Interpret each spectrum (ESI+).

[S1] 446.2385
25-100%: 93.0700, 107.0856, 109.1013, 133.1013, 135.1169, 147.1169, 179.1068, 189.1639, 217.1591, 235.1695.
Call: Peaks explained: 189.1639 C14H21+, 135.1169 C10H15+, 133.1013 C10H13+, 109.1013 C8H13+, 107.0856 C8H11+, 93.0700 C7H9+. Likely formula C21H32O9 ([M+NH4]+, ion C21H36NO9+). Class: Prenol lipids. Eluted at 3.5 min.

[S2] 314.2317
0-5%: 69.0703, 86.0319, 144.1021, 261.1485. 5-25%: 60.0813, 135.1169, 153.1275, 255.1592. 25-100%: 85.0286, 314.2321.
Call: Main product ions: 255.1592 C14H23O4+, 85.0286 C4H5O2+, 60.0813 C3H10N+. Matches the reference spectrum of CAR 10:1: C17H32NO4, ion [M]+. The chain is known only by its carbons and double bonds. (acylcarnitine). Eluted at 3.5 min.

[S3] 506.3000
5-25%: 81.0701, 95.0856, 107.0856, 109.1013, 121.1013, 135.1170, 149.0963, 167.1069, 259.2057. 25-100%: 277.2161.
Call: Fragment formulas: 277.2161 C18H29O2+, 167.1069 C10H15O2+, 121.1013 C9H13+. Likely formula C24H40O10 ([M+NH4]+, ion C24H44NO10+). Class: Fatty Acyls. Eluted at 3.6 min.

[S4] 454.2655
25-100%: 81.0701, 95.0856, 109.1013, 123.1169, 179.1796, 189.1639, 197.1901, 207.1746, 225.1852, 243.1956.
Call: Peaks explained: 225.1852 C14H25O2+, 207.1746 C14H23O+. Likely formula C20H36O10 ([M+NH4]+, ion C20H40NO10+). Eluted at 3.6 min.

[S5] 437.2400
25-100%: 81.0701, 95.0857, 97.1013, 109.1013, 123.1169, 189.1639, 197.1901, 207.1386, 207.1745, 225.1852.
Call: Assigned ions: 225.1852 C14H25O2+, 207.1745 C14H23O+, 197.1901 C13H25O+, 189.1639 C14H21+. Likely formula C20H36O10 ([M+H]+, ion C20H37O10+). Eluted at 3.6 min.

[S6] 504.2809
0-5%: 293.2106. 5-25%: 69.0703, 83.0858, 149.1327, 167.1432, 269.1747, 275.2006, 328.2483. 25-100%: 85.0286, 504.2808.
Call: Assigned ions: 328.2483 C18H34NO4+, 85.0286 C4H5O2+, 69.0703 C5H9+. Tentative composition C24H42NO10+. Eluted at 3.6 min.

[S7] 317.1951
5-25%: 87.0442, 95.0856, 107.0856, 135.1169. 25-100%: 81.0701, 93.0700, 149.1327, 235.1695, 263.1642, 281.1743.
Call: Assigned ions: 263.1642 C16H23O3+, 149.1327 C11H17+. Likely formula C16H28O6 ([M+H]+, ion C16H29O6+). Eluted at 3.7 min.

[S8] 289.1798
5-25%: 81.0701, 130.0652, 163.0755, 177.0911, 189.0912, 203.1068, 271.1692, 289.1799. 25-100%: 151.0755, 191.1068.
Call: Main product ions: 271.1692 C18H23O2+, 203.1068 C13H15O2+, 191.1068 C12H15O2+, 177.0911 C11H13O2+, 163.0755 C10H11O2+, 151.0755 C9H11O2+. Ion formula C18H25O3+; adduct and structure open. Eluted at 3.7 min.

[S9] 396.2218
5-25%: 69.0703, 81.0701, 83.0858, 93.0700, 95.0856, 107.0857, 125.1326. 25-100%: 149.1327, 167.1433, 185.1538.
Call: Main product ions: 185.1538 C11H21O2+, 167.1433 C11H19O+, 149.1327 C11H17+. Likely formula C17H30O9 ([M+NH4]+, ion C17H34NO9+). Eluted at 3.7 min.

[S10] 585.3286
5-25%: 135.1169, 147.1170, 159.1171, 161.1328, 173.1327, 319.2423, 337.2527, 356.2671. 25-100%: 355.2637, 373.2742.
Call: Fragment formulas: 373.2742 C24H37O3+, 355.2637 C24H35O2+, 159.1171 C12H15+. Likely formula C30H48O11 ([M+H]+, ion C30H49O11+). Eluted at 3.7 min.
Structure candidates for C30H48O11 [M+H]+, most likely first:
- hyocholate 6-O-(beta-glucuronate), CC(CCC(=O)O)C1CCC2C3C(O)C(OC4OC(C(=O)O)C(O)C(O)C4O)C4CC(O)CCC4(C)C3CCC12C (0.08)
- CC(CCC(=O)O)C1CCC2C3C(OC4OC(C(=O)O)C(O)C(O)C4O)C(O)C4CC(O)CCC4(C)C3CCC12C (0.06)
- something else (0.86)

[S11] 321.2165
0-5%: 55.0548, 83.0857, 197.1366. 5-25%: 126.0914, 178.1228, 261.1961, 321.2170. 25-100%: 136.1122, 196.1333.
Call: Main product ions: 261.1961 C16H25N2O+, 196.1333 C11H18NO2+, 178.1228 C11H16NO+, 136.1122 C9H14N+, 126.0914 C7H12NO+, 83.0857 C6H11+. Tentative composition C18H29N2O3+. Eluted at 3.7 min.

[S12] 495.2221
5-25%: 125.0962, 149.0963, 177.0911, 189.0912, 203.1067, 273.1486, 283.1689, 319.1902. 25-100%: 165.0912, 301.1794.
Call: Fragment formulas: 319.1902 C19H27O4+, 301.1794 C19H25O3+, 283.1689 C19H23O2+, 203.1067 C13H15O2+, 165.0912 C10H13O2+, 149.0963 C10H13O+. Ion formula C25H35O10+; adduct and structure open. Eluted at 3.7 min.

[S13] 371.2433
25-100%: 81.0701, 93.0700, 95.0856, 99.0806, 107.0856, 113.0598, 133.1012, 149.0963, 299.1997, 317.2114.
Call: Likely formula C20H34O6 ([M+H]+, ion C20H35O6+). Eluted at 3.7 min.

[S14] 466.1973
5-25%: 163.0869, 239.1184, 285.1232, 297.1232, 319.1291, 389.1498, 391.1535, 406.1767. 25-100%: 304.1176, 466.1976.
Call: Assigned ions: 406.1767 C23H24N3O4+, 304.1176 C16H18NO5+. Likely formula C25H27N3O6 ([M+H]+, ion C25H28N3O6+). Class: Tetrapyrroles and derivatives. Eluted at 3.8 min.
Structure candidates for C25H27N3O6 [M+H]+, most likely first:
- Uroerythrin, C=CC1=C(C)C(=O)N=C1C=c1[nH]c(=Cc2[nH]c(O)c(C)c2CCC(=O)O)c(CCC(=O)O)c1C (0.38)
- C=CC1=C(C)C(=Cc2[nH]c(C=C3NC(=O)C(C)=C3CCC(=O)O)c(CCC(=O)O)c2C)NC1=O (0.35)
- something else (0.27)

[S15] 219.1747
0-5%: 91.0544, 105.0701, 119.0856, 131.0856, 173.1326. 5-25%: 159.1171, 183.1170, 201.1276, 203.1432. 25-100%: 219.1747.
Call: Peaks explained: 203.1432 C14H19O+, 173.1326 C13H17+, 159.1171 C12H15+, 131.0856 C10H11+, 105.0701 C8H9+, 91.0544 C7H7+. Ion formula C15H23O+; adduct and structure open. Eluted at 3.8 min.

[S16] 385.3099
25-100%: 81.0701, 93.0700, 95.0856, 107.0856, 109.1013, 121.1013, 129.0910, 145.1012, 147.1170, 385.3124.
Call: Ion formula C26H41O2+; adduct and structure open. Class: Steroids and steroid derivatives. Eluted at 3.8 min.

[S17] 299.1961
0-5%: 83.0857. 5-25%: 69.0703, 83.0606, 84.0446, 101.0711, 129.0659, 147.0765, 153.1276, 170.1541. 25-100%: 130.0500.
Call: Assigned ions: 130.0500 C5H8NO3+, 129.0659 C5H9N2O2+, 84.0446 C4H6NO+. Ion formula C15H27N2O4+; adduct and structure open. Class: Carboxylic acids and derivatives. Eluted at 3.8 min.

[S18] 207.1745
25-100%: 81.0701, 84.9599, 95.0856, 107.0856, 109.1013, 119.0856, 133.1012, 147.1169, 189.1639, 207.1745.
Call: Fragment formulas: 189.1639 C14H21+, 147.1169 C11H15+, 133.1012 C10H13+, 119.0856 C9H11+. Ion formula C14H23O+; adduct and structure open. Eluted at 3.8 min.

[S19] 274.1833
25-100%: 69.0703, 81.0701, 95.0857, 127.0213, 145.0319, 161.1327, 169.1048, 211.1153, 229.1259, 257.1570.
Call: Peaks explained: 229.1259 C12H21O2S+, 169.1048 C10H17S+. Ion formula C14H28NO2S+; adduct and structure open. Eluted at 3.9 min.

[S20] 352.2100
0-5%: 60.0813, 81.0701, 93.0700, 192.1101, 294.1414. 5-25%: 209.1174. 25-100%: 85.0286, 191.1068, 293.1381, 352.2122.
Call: Assigned ions: 293.1381 C16H21O5+, 209.1174 C12H17O3+, 191.1068 C12H15O2+, 85.0286 C4H5O2+. Ion formula C19H30NO5+; adduct and structure open. Eluted at 3.9 min.

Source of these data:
Species: Homo sapiens
Acquired on: Q Exactive
Extract: methanol
Method: C18 positive ESI, Q Exactive
Clinical group: healthy
Material: urine
Title: Amerindians UrbanizationGradient
